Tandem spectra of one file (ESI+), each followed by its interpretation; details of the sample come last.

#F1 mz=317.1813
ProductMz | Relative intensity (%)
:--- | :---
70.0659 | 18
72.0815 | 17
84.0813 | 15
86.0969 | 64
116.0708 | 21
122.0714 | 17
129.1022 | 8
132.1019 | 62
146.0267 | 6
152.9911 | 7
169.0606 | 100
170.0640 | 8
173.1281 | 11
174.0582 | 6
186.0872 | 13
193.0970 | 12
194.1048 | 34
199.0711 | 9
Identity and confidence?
Fragment formulas: 169.0606 C7H9N2O3+, 132.1019 C6H14NO2+, 122.0714 C6H8N3+, 116.0708 C5H10NO2+, 86.0969 C5H12N+, 70.0659 C4H8N+. Likely formula C13H24N4O5 ([M+H]+, ion C13H25N4O5+). Confidence 0.92. Retention 5.3 min. CE 30.

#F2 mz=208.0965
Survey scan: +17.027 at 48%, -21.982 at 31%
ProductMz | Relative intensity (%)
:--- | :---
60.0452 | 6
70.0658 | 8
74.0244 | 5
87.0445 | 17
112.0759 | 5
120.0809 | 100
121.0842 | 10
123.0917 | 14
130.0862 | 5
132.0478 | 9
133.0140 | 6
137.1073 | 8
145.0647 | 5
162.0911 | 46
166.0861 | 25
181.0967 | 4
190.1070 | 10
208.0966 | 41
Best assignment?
Likely formula C11H13NO3 ([M+H]+, ion C11H14NO3+). Confidence 0.90. Retention 5.3 min. CE 30.
Ranked candidates for C11H13NO3 [M+H]+: N-acetylphenylalanine, CC(=O)NC(Cc1ccccc1)C(=O)O, p=0.34; not listed, p=0.66

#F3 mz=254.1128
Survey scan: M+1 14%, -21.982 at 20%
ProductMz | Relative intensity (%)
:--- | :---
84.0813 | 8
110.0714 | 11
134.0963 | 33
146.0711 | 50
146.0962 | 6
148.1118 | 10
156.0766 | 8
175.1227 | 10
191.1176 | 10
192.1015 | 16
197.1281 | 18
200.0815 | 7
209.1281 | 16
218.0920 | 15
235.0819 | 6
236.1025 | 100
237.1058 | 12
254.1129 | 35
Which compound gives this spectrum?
Ion formula probably C11H16N3O4+. This ion alone may not settle the call. Confidence 0.57. Retention 5.4 min. CE 30.

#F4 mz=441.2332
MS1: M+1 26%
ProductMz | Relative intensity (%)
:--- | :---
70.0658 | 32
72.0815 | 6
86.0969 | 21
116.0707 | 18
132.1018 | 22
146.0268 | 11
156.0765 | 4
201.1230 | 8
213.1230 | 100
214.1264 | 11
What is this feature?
Assigned ions: 213.1230 C10H17N2O3+, 132.1018 C6H14NO2+, 86.0969 C5H12N+, 70.0658 C4H8N+. Likely formula C20H32N4O7 ([M+H]+, ion C20H33N4O7+). Confidence 0.96. Retention 5.4 min. CE 30.

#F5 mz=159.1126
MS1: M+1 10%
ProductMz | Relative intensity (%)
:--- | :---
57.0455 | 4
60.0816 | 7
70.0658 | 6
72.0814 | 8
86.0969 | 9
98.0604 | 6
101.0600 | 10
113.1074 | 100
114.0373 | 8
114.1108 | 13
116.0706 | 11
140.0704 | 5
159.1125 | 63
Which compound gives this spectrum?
Fragment formulas: 116.0706 C5H10NO2+, 113.1074 C6H13N2+, 101.0600 C5H9O2+, 86.0969 C5H12N+. Likely formula C7H14N2O2 ([M+H]+, ion C7H15N2O2+). Confidence 0.92. Retention 5.4 min. CE 30.
Ranked candidates for C7H14N2O2 [M+H]+: diazocane-3-carboxylic acid, O=C(O)C1CCCCCNN1, p=0.10; not listed, p=0.90

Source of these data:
Organism or sample type: Mus musculus gut microbiota
Mass spectrometer: Thermo Q Exactive Orbitrap
Sample metadata: time: 24 h; method: HILIC positive mode; material: culture medium of fecal microbiota; dose: 4 g/L; treatment: 13C-cellulose; chromatography: HILIC; SeQuant ZIC-HILIC (150 x 2.1mm, 5um)
Data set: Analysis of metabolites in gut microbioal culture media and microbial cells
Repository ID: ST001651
